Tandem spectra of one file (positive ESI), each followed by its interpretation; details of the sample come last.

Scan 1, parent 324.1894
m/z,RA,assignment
51.042,103,
70.066,242,C4H8N+
84.081,161,
86.097,313,C5H12N+
112.037,489,C3H7NNaO2+
112.051,99,
140.068,1033,C5H11NNaO2+
154.084,116,
164.068,383,C7H11NNaO2+
207.111,172,
225.121,4343,C9H18N2NaO3+ loss of C5H9NO
235.027,109,
298.772,115,
324.189,9999,C14H27N3NaO4+ precursor
Result: Ion C14H27N3NaO4+, likely [M+Na]+ of C14H27N3O4; structure open. Elutes at 62 s.
Structure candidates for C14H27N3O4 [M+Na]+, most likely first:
  Leu-Ala-Val, CC(C)CC(N)C(=O)NC(C)C(=O)NC(C(=O)O)C(C)C: 0.08
  Ile-Ala-Val, CCC(C)C(N)C(=O)NC(C)C(=O)NC(C(=O)O)C(C)C: 0.07
  Ala-Leu-Val, CC(C)CC(NC(=O)C(C)N)C(=O)NC(C(=O)O)C(C)C: 0.06
  Ala-Ile-Val, CCC(C)C(NC(=O)C(C)N)C(=O)NC(C(=O)O)C(C)C: 0.05
  none of these: 0.74

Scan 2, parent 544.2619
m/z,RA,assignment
70.066,9130,C4H8N+
72.081,372,
84.045,308,
84.081,309,
86.097,4494,C5H12N+
110.071,270,
148.061,290,
159.077,656,C6H11N2O3+
187.072,666,C7H11N2O4+
229.154,213,
245.113,9999,C10H17N2O5+
358.195,224,
544.267,835,C23H38N5O10+ precursor
Result: Ion formula C23H38N5O10+; adduct and structure open. Class: Polypeptides. Elutes at 59 s.

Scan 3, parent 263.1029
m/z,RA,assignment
56.050,3037,C3H6N+
61.012,1566,
70.066,6293,C4H8N+
74.061,452,C3H8NO+
86.097,986,
91.055,5742,C7H7+
103.055,215,
104.053,6952,
116.071,7992,C5H10NO2+
120.081,9999,C8H10N+
130.065,1608,C9H8N+
132.102,220,
147.091,549,C9H11N2+
157.076,696,C10H9N2+
158.060,282,
175.087,3750,C10H11N2O+ loss of C3H4O3
189.074,490,
203.081,3491,C11H11N2O2+ loss of C2H4O2
206.101,209,
215.139,434,
217.137,211,
245.092,5244,C13H13N2O3+ loss of H2O
263.103,526,C13H15N2O4+ precursor
Result: Ion C13H15N2O4+, likely [M+H]+ of C13H14N2O4; structure open. Elutes at 59 s.
Structure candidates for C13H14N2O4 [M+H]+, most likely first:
  O=C(O)CC1NC(=O)C(Cc2ccccc2)NC1=O: 0.45
  6-amino-3-benzyl-1,4-oxazocane-2,5,8-trione, NC1CC(=O)OC(=O)C(Cc2ccccc2)NC1=O: 0.05
  none of these: 0.50

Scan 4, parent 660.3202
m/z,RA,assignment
70.030,672,C3H4NO+
70.066,1152,C4H8N+
72.082,5497,C4H10N+
84.045,4743,C4H6NO+
86.097,5087,C5H12N+
87.056,948,C3H7N2O+
102.055,5527,C4H8NO2+
129.102,9999,C6H13N2O+
132.102,819,C6H14NO2+
155.118,525,C8H15N2O+
157.097,5043,C7H13N2O2+
166.087,756,C9H12NO2+
183.112,652,C9H15N2O2+
187.107,569,C8H15N2O3+
195.076,1006,C9H11N2O3+
197.165,724,C11H21N2O+
200.139,501,C9H18N3O2+
212.092,618,C10H14NO4+
213.087,757,C9H13N2O4+
226.082,947,C9H12N3O4+
229.118,990,C10H17N2O4+
241.082,1997,C10H13N2O5+
246.145,792,C10H20N3O4+
259.092,1410,C8H13N5O5+•
286.141,1137,
294.146,629,
355.124,574,
356.107,701,
373.134,503,C13H25O12+
375.188,787,
415.181,1551,C16H31O12+
504.232,722,
529.225,1715,C21H33N6O10+
625.281,543,
643.293,1590,C27H43N6O12+ loss of NH3
660.318,4609,C27H46N7O12+ precursor
Result: Ion C27H46N7O12+, likely [M+H]+ of C27H45N7O12; structure open. Class: Carboxylic acids and derivatives. Elutes at 62 s.

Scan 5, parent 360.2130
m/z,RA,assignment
69.071,312,
70.066,744,C4H8N+
72.082,2303,C4H10N+
84.045,1289,C4H6NO+
84.082,244,
86.097,9999,C5H12N+
87.100,553,
102.055,1273,C4H8NO2+
118.087,1565,C5H12NO2+
132.102,811,C6H14NO2+
183.113,1717,C9H15N2O2+
197.128,731,C10H17N2O2+
201.124,878,C9H17N2O3+
211.108,284,
215.139,2459,C10H19N2O3+
225.123,204,
229.119,1144,C10H17N2O4+
243.134,2754,C11H19N2O4+
247.129,417,C10H19N2O5+
342.203,268,
360.214,567,C16H30N3O6+ precursor
Result: Ion C16H30N3O6+, likely [M+H]+ of C16H29N3O6; structure open. Elutes at 65 s.
Structure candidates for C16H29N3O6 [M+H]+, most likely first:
  Ile-Glu-Val, CCC(C)C(N)C(=O)NC(CCC(=O)O)C(=O)NC(C(=O)O)C(C)C: 0.43
  Leu-Glu-Val, CC(C)CC(N)C(=O)NC(CCC(=O)O)C(=O)NC(C(=O)O)C(C)C: 0.09
  none of these: 0.48

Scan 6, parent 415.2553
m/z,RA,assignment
70.066,9999,C4H8N+
72.082,5742,C4H10N+
74.061,1266,C3H8NO+
84.045,2047,C4H6NO+
84.082,322,
86.097,7118,C5H12N+
88.040,1244,C3H6NO2+
102.055,561,C4H8NO2+
110.072,475,C5H8N3+
113.071,324,
120.066,868,C4H10NO3+
127.087,553,C6H11N2O+
130.050,348,
132.102,1328,C6H14NO2+
141.066,861,C6H9N2O2+
155.082,436,C7H11N2O2+
169.061,1139,C7H9N2O3+
169.133,2885,C9H17N2O+
171.113,2469,C8H15N2O2+
173.092,551,C7H13N2O3+
183.113,1076,C9H15N2O2+
197.129,2173,C10H17N2O2+
199.108,2280,C9H15N2O3+
201.124,336,
215.140,380,
217.155,1055,C10H21N2O3+
229.155,619,C11H21N2O3+
240.134,412,C11H18N3O3+
247.129,547,C10H19N2O5+
284.088,449,
298.176,1197,C14H24N3O4+
314.207,712,C15H28N3O4+
351.167,629,
369.178,673,
397.169,428,
415.256,4328,C19H35N4O6+ precursor
Result: Ion C19H35N4O6+, likely [M+H]+ of C19H34N4O6; structure open. Elutes at 61 s.

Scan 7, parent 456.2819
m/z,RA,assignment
70.066,9999,C4H8N+
72.082,505,C4H10N+
84.081,213,
86.097,3286,C5H12N+
133.061,1000,C4H9N2O3+
199.181,518,C11H23N2O+
213.087,1083,C9H13N2O4+
229.155,238,
230.114,9545,C9H16N3O4+
Result: Ion formula C21H38N5O6+; adduct and structure open. Class: Polypeptides. Elutes at 61 s.

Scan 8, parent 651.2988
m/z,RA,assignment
70.066,1094,C4H8N+
72.082,210,
84.045,1055,C4H6NO+
84.081,292,
86.097,3518,C5H12N+
87.056,316,
88.040,206,
102.055,2073,C4H8NO2+
110.072,292,
120.081,9999,C8H10N+
129.066,344,
133.061,2218,C4H9N2O3+
136.076,236,
186.091,814,C12H12NO+
197.128,787,C10H17N2O2+
215.139,1151,C10H19N2O3+
241.082,367,
243.134,259,
246.146,602,C10H20N3O4+
249.123,4482,C13H17N2O3+
259.092,496,
277.118,3791,C14H17N2O4+
375.187,329,
406.161,2423,C19H24N3O7+
491.250,635,
519.245,1677,C25H35N4O8+
651.296,2676,C29H43N6O11+ precursor
Result: Ion C29H43N6O11+, likely [M+H]+ of C29H42N6O11; structure open. Class: Carboxylic acids and derivatives. Elutes at 63 s.

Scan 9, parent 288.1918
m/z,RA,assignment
69.071,311,
70.066,438,C4H8N+
72.082,6161,C4H10N+
75.056,280,
84.081,249,
86.097,7309,C5H12N+
99.056,258,
118.086,381,
120.081,259,
129.102,9999,C6H13N2O+
132.102,2243,C6H14NO2+
143.118,1553,C7H15N2O+
144.081,2291,C10H10N+
156.081,235,
157.097,2873,C7H13N2O2+
170.060,214,
171.092,255,
171.113,635,C8H15N2O2+
175.108,342,
182.060,233,
288.194,306,C13H26N3O4+ precursor
Result: Ion C13H26N3O4+, likely [M+H]+ of C13H25N3O4; structure open. Class: Carboxylic acids and derivatives. Elutes at 61 s.
Structure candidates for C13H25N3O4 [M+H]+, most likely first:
  Gly-Val-Leu, CC(C)CC(NC(=O)C(NC(=O)CN)C(C)C)C(=O)O: 0.32
  Gly-Val-Ile, CCC(C)C(NC(=O)C(NC(=O)CN)C(C)C)C(=O)O: 0.07
  none of these: 0.61

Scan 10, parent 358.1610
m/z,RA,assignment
69.071,501,C5H9+
70.066,1948,C4H8N+
72.082,264,
84.045,2270,C4H6NO+
84.081,284,
86.097,9999,C5H12N+
88.040,811,C3H6NO2+
116.071,221,
132.102,3625,C6H14NO2+
139.050,549,C6H7N2O2+
156.081,1167,C11H10N+
157.133,442,C8H17N2O+
180.114,222,
181.061,1322,C8H9N2O3+
199.072,461,C8H11N2O4+
201.124,284,
209.056,448,C9H9N2O4+
226.119,345,
227.066,660,C9H11N2O5+
229.097,336,
247.128,313,
285.123,344,
294.145,464,C14H20N3O4+ loss of CH2O2 + H2O
312.156,329,
Result: Ion C15H24N3O7+, likely [M+H]+ of C15H23N3O7; structure open. Elutes at 64 s.
Structure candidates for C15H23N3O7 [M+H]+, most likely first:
  CCC(C)C(NC(=O)C(CC(=O)O)NC(=O)C1CCC(=O)N1)C(=O)O (in silico): 0.14
  none of these: 0.86

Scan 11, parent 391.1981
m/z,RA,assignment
70.066,9999,C4H8N+
72.081,232,
74.024,901,C2H4NO2+
84.045,1543,C4H6NO+
84.081,309,
86.097,1680,C5H12N+
87.056,2392,C3H7N2O+
88.040,927,C3H6NO2+
102.056,319,
110.072,208,
116.035,395,
116.071,307,
120.081,8944,C8H10N+
129.102,360,
133.061,8476,C4H9N2O3+
141.102,1116,C7H13N2O+
144.080,215,
149.023,438,C8H5O3+
169.097,944,C8H13N2O2+
173.092,7074,C7H13N2O3+
186.092,604,C12H12NO+
188.071,307,
191.117,524,C11H15N2O+
217.134,484,C13H17N2O+
223.107,303,
230.139,235,
231.113,2157,C13H15N2O2+
242.151,338,
245.129,218,
259.108,421,C14H15N2O3+
320.159,543,
355.187,220,
373.155,275,
391.200,1201,C19H27N4O5+ precursor
Result: Ion C19H27N4O5+, likely [M+H]+ of C19H26N4O5; structure open. Elutes at 62 s.

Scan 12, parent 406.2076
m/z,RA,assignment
67.055,568,C5H7+
70.066,2346,
71.050,596,C4H7O+
72.082,891,
79.055,307,
84.045,345,
84.081,452,
85.029,1223,C4H5O2+
85.065,5917,C5H9O+
86.097,978,
91.055,305,
91.963,301,
97.029,273,
99.081,343,
105.071,379,
107.086,496,C8H11+
110.071,296,
111.045,565,C6H7O2+
119.086,798,C9H11+
120.081,266,
121.065,471,C8H9O+
121.102,455,C9H13+
125.060,306,
131.086,2663,C10H11+
135.117,263,
137.096,249,
145.101,1540,C11H13+
149.096,3081,C10H13O+
163.111,1086,C11H15O+
165.091,580,C10H13O2+
167.107,2042,C10H15O2+
173.096,507,C12H13O+
191.107,3867,C12H15O2+
197.117,258,
209.117,4199,C12H17O3+
227.128,9999,C12H19O4+
Result: Ion formula C18H32NO9+; adduct and structure open. Class: Fatty Acyls. Elutes at 66 s.

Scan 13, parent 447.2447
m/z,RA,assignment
60.045,262,
69.071,439,C5H9+
70.066,1821,C4H8N+
72.081,468,C4H10N+
84.045,281,
84.081,325,
86.097,9999,C5H12N+
87.100,306,
110.071,220,
116.071,304,
129.102,443,C6H13N2O+
169.134,242,
173.129,1715,C8H17N2O2+
183.113,285,
201.124,1860,C9H17N2O3+
219.134,439,C9H19N2O4+
229.118,703,C10H17N2O4+
244.166,319,
247.129,1241,C10H19N2O5+
314.208,327,
342.203,216,
447.246,593,C19H35N4O8+ precursor
Result: Ion C19H35N4O8+, likely [M+H]+ of C19H34N4O8; structure open. Class: Polypeptides. Elutes at 64 s.
Structure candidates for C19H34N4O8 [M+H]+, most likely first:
  CCC(C)C(NC(=O)C(CO)NC(=O)C(CC(=O)O)NC(=O)C(N)CC(C)C)C(=O)O (in silico): 0.08
  CC(C)CC(N)C(=O)NC(CC(=O)O)C(=O)NC(CO)C(=O)NC(CC(C)C)C(=O)O (in silico): 0.04
  none of these: 0.88

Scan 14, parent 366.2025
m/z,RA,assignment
70.066,506,C4H8N+
84.081,245,
86.097,5512,C5H12N+
120.081,9999,C8H10N+
201.124,224,
219.133,386,
233.165,3210,C14H21N2O+
261.160,2147,C15H21N2O2+
348.191,321,
366.206,353,C18H28N3O5+ precursor
Result: Ion formula C18H28N3O5+; adduct and structure open. Class: Polypeptides. Elutes at 62 s.

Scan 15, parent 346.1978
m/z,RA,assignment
69.071,818,C5H9+
70.066,549,C4H8N+
72.082,1538,C4H10N+
86.097,9999,C5H12N+
87.101,339,
88.040,589,C3H6NO2+
118.086,890,C5H12NO2+
141.103,464,C7H13N2O+
152.071,246,
156.102,643,C8H14NO2+
183.113,610,C9H15N2O2+
187.108,631,C8H15N2O3+
198.077,267,
201.123,3642,C9H17N2O3+
229.118,2824,C10H17N2O4+
233.113,970,C9H17N2O5+
346.195,531,C15H28N3O6+ precursor
Result: Ion C15H28N3O6+, likely [M+H]+ of C15H27N3O6; structure open. Class: Polypeptides. Elutes at 63 s.
Structure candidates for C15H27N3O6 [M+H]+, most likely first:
  Ile-Asp-Val, CCC(C)C(N)C(=O)NC(CC(=O)O)C(=O)NC(C(=O)O)C(C)C: 0.48
  Leu-Asp-Val, CC(C)CC(N)C(=O)NC(CC(=O)O)C(=O)NC(C(=O)O)C(C)C: 0.17
  none of these: 0.35

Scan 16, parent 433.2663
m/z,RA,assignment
56.050,269,
69.071,418,C5H9+
70.066,767,C4H8N+
72.082,337,
74.061,1131,C3H8NO+
84.045,217,
85.029,325,
86.097,9999,C5H12N+
99.044,228,
101.071,1521,C4H9N2O+
103.039,286,
127.039,4787,C6H7O3+
142.123,782,C8H16NO+
143.118,380,
187.109,286,
187.144,7909,C9H19N2O2+
201.124,242,
215.139,3320,C10H19N2O3+
219.134,3322,C9H19N2O4+
328.222,935,C16H30N3O4+
433.266,551,C19H37N4O7+ precursor
Result: Ion C19H37N4O7+, likely [M+H]+ of C19H36N4O7; structure open. Class: Polypeptides. Elutes at 60 s.

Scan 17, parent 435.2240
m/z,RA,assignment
70.066,9999,C4H8N+
72.081,218,
86.097,650,C5H12N+
120.081,1049,C8H10N+
129.103,207,
136.076,1886,C8H10NO+
169.134,311,
193.097,1031,C10H13N2O2+
215.139,8061,C10H19N2O3+
279.134,468,C14H19N2O4+
435.220,289,C21H31N4O6+ precursor
Result: Ion C21H31N4O6+, likely [M+H]+ of C21H30N4O6; structure open. Elutes at 63 s.
Structure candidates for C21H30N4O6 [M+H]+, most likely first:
  CC(C)C(NC(=O)C1CCCN1C(=O)C(Cc1ccc(O)cc1)NC(=O)CN)C(=O)O (in silico): 0.21
  none of these: 0.79

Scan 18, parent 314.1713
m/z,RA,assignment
69.071,805,C5H9+
70.066,500,C4H8N+
84.045,4687,C4H6NO+
86.097,8778,C5H12N+
90.056,7338,C3H8NO2+
129.066,3466,C5H9N2O2+
169.134,379,
197.128,9999,C10H17N2O2+
225.123,2126,C11H17N2O3+ loss of C3H7NO2
Result: Ion formula C14H24N3O5+; adduct and structure open. Elutes at 59 s.

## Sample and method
Species: Solanum tuberosum
Instrument: Orbitrap
Extract: methanol with 1% acetic acid
Material: tuber skin (periderm)
Accession: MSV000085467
